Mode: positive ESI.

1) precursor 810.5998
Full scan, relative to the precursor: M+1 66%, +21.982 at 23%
strong (>30%): 184.0731 [C5H15NO4P+]
medium (5-30%): 810.5989 [C46H85NO8P+ precursor]
What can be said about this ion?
phosphatidylcholine; PC 38:4; C46H84NO8P; [M+H]+. It comes off at 22.5 min. Collision energy 25.

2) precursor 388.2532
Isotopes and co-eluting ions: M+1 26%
strong (>30%): 89.0599 [C4H9O2+] 133.0858 [C6H13O3+] 177.1118 [C8H17O4+] 301.2187 371.2243
medium (5-30%): 131.9618
What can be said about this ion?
[M+NH4]+ of C16H34O9: Octaethylene glycol, OCCOCCOCCOCCOCCOCCOCCOCCO, or an isomer much like it. Class: Organooxygen compounds. (p = 0.91). It comes off at 22.5 min. Collision energy 25.
Structure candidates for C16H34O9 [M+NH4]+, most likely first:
Octaethylene glycol, OCCOCCOCCOCCOCCOCCOCCOCCO 0.44
none of these 0.56

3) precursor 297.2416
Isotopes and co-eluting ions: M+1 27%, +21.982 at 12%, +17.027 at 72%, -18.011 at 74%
strong (>30%): 95.0859 [C7H11+] 279.2324 [C18H31O2+ (H2O lost)]
medium (5-30%): 81.0703 [C6H9+] 83.0859 [C6H11+] 85.0652 [C5H9O+] 88.8898 100.0759 107.0851 [C8H11+] 109.1017 [C8H13+] 121.1009 [C9H13+] 141.1267 [C9H17O+] 147.1154 197.2380 211.8054 232.9279 233.2244 243.2115 [C18H27+ (3 H2O lost)] 250.9397 251.2384 [C17H31O+ (CH2O2 lost)] 261.2209 [C18H29O+ (2 H2O lost)] 284.2001
Best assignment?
The ion is C18H33O3+. (p = 1.00). It comes off at 22.4 min. Collision energy 25.

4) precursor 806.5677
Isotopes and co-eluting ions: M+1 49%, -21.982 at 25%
strong (>30%): 184.0730 [C5H15NO4P+]
weak (<5%): 806.5654 [C46H81NO8P+ precursor]
Identity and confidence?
[M+H]+ of PC 38:6, C46H80NO8P. (p = 0.96). It comes off at 22.4 min. Collision energy 25.

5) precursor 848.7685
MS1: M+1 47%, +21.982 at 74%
strong (>30%): 551.5018 575.5020 [C37H67O4+]
medium (5-30%): 81.0703 [C6H9+] 95.0858 [C7H11+] 109.1014 [C8H13+] 239.2354 263.2356 549.4865 [C35H65O4+] 577.5158
weak (<5%): 123.1167 [C9H15+]
What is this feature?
Lipid: TG 50:2 (C53H98O6, [M+NH4]+). It comes off at 22.5 min. Collision energy 25.

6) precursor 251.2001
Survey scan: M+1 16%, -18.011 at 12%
strong (>30%): 95.0861 [C7H11+] 121.1011 [C9H13+] 233.1898 [C16H25O+ (H2O lost)] 251.2005 [C16H27O2+ precursor]
medium (5-30%): 81.0704 [C6H9+] 93.0702 [C7H9+] 97.0648 [C6H9O+] 98.9846 107.0858 [C8H11+] 113.0959 [C7H13O+] 119.0856 [C9H11+] 123.1166 [C9H15+] 127.1120 [C8H15O+] 131.0853 [C10H11+] 133.1012 [C10H13+] 135.1168 [C10H15+] 136.1508 137.1321 [C10H17+] 147.1172 [C11H15+] 149.0961 [C10H13O+] 151.1117 [C10H15O+] 159.1171 167.1065 [C10H15O2+ (C6H12 lost)] 167.1429 [C11H19O+ (C5H8O lost)] 173.1327 [C13H17+ (C3H10O2 lost)] 181.1238 191.1809 205.1968 215.1800 [C16H23+ (2 H2O lost)] 228.8756
What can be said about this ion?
The ion is C16H27O2+. (p = 1.00). It comes off at 22.6 min. Collision energy 25.

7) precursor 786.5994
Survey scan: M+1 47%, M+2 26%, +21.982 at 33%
strong (>30%): 184.0730 [C5H15NO4P+]
weak (<5%): 86.0970 [C5H12N+]
What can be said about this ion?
Level 3: PC 36:2 | C44H84NO8P | [M+H]+. It comes off at 22.4 min. Collision energy 25.

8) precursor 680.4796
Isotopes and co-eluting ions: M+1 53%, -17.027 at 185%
strong (>30%): 495.2653 [C30H40O4P+] 551.3248 607.3919 [C38H56O4P+ (C4H11N lost)] 663.4559 [C42H64O4P+ (NH3 lost)]
medium (5-30%): 301.2141 326.9533 329.3963 360.1697 437.1998 473.8255 495.1945
What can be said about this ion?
The ion is C42H67NO4P+. This ion alone may not settle the call. (p = 0.97). It comes off at 22.5 min. Collision energy 25.

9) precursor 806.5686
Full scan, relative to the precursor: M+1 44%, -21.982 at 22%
strong (>30%): 184.0730 [C5H15NO4P+]
medium (5-30%): 806.5668 [C46H81NO8P+ precursor]
Which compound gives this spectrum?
[M+H]+ of PC 38:6, C46H80NO8P. (p = 0.96). It comes off at 22.6 min. Collision energy 25.

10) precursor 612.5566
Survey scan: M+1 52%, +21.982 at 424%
strong (>30%): 313.2724 339.2888 [C21H39O3+] 357.0665 577.5204 [C37H69O4+ (H2O + NH3 lost)]
medium (5-30%): 264.2683 [C18H34N+] 301.2256
What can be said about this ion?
The ion is C37H74NO5+. Class: Glycerolipids. (p = 1.00). It comes off at 22.4 min. Collision energy 25.

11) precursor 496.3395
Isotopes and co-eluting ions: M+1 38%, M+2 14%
strong (>30%): 104.1071 [C5H14NO+] 184.0730 [C5H15NO4P+] 496.3387 [C24H51NO7P+ precursor]
medium (5-30%): 77.0037 86.0969 [C5H12N+] 89.0602 102.9875 110.9307 133.0855 138.1374 154.8510 301.2320 429.6802 478.3246
Best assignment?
LPC 16:0, C24H50NO7P, [M+H]+; lysophosphatidylcholine by its class-specific fragments. The spectrum gives chain length, not branching or attachment site. It comes off at 22.5 min. Collision energy 25.

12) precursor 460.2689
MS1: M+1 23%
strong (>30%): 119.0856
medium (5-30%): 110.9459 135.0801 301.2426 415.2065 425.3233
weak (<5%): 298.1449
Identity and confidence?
No confident match or formula. It comes off at 22.5 min. Collision energy 25.

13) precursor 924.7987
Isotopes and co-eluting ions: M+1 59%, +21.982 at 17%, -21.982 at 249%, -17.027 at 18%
strong (>30%): 81.0702 [C6H9+] 83.0861 [C6H11+] 95.0857 [C7H11+] 109.1011 [C8H13+] 301.2361 339.2868 575.4998 577.5180 [C37H69O4+] 579.5275 601.5167 603.5300 625.5189 [C41H69O4+] 627.5322 651.5289
medium (5-30%): 79.0547 [C6H7+] 85.1017 [C6H13+] 91.0549 [C7H7+] 93.0700 [C7H9+] 107.0858 [C8H11+] 110.9497 119.0853 [C9H11+] 121.1007 [C9H13+] 123.1170 [C9H15+] 131.0852 [C10H11+] 135.1174 [C10H15+] 147.1158 161.1330 [C12H17+] 163.1487 [C12H19+] 199.1480 [C15H19+] 200.8234 201.1645 [C15H21+] 203.1790 [C15H23+] 269.2248 578.5287 688.1221 744.9886
Identity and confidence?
[M+NH4]+ of TG 56:6, C59H102O6 (rule-based lipid annotation). It comes off at 22.6 min. Collision energy 25.

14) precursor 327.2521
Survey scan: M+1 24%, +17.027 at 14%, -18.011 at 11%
strong (>30%): 81.0704 [C6H9+] 89.0600 95.0860 [C7H11+] 327.2535 [C19H35O4+ precursor]
medium (5-30%): 83.0859 [C6H11+] 97.1013 [C7H13+] 107.0852 [C8H11+] 109.1012 [C8H13+] 111.1176 [C8H15+] 123.1166 [C9H15+] 127.1119 [C8H15O+] 133.0857 135.1169 [C10H15+] 207.2099 213.9955 217.1954 [C16H25+] 235.2044 271.2249
Identity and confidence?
Best ion formula, uncertain: C19H35O4+. (p = 0.81). It comes off at 22.4 min. Collision energy 25.

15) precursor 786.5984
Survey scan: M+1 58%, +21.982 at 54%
strong (>30%): 184.0730 [C5H15NO4P+]
medium (5-30%): 786.5941 [C44H85NO8P+ precursor]
Which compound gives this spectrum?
Lipid: PC 36:2 (C44H84NO8P, [M+H]+). Sum composition; the individual chains are not resolved. It comes off at 22.5 min. Collision energy 25.

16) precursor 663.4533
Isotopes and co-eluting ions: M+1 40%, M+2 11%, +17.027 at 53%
strong (>30%): 495.2647 [C30H40O4P+] 551.3272 [C34H48O4P+] 607.3898 [C38H56O4P+ (C4H8 lost)]
medium (5-30%): 439.2022 [C26H32O4P+] 663.4512 [C42H64O4P+ precursor]
weak (<5%): 341.3038 342.3081
What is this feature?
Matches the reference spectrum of Tris(2,4-di-tert-butylphenyl)phosphate. Formula C42H63O4P, ion [M+H]+, structure CC(C)(C)c1ccc(OP(=O)(Oc2ccc(C(C)(C)C)cc2C(C)(C)C)Oc2ccc(C(C)(C)C)cc2C(C)(C)C)c(C(C)(C)C)c1. Belongs to Organic acids and derivatives / Organic phosphoric acids and derivatives. It comes off at 22.5 min. Collision energy 25.

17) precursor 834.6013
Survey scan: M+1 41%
strong (>30%): 184.0730 [C5H15NO4P+]
medium (5-30%): 834.5963 [C48H85NO8P+ precursor]
weak (<5%): 86.0969 [C5H12N+] 227.0421
Identity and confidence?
Fragments are those of a phosphatidylcholine. Mass fits PC 40:6, C48H84NO8P, as [M+H]+. It comes off at 22.5 min. Collision energy 25.

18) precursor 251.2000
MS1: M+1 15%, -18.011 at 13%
strong (>30%): 215.1791 [C16H23+ (2 H2O lost)] 233.1893 251.2006 [C16H27O2+ precursor]
medium (5-30%): 79.0544 [C6H7+] 81.0703 [C6H9+] 93.0700 [C7H9+] 95.0857 [C7H11+] 97.0652 [C6H9O+] 99.0808 [C6H11O+] 107.0857 [C8H11+] 109.1013 [C8H13+] 113.0962 [C7H13O+] 119.0854 [C9H11+] 121.1010 [C9H13+] 131.0858 [C10H11+] 133.1005 [C10H13+] 135.0808 [C9H11O+] 135.1162 [C10H15+] 144.9105 145.1015 147.1167 [C11H15+] 149.0958 [C10H13O+] 159.1160 191.1802 [C14H23+ (C2H4O2 lost)] 229.1079 233.1535
What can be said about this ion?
The ion is C16H27O2+. (p = 1.00). It comes off at 22.4 min. Collision energy 25.

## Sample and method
Source: Mus musculus
Mass spectrometer: Thermo Q Exactive Plus Orbitrap
Material: liver
Treatment: 24 h fasting, no NAC
Method: positive mode, reversed phase C18
Genotype: wild type
This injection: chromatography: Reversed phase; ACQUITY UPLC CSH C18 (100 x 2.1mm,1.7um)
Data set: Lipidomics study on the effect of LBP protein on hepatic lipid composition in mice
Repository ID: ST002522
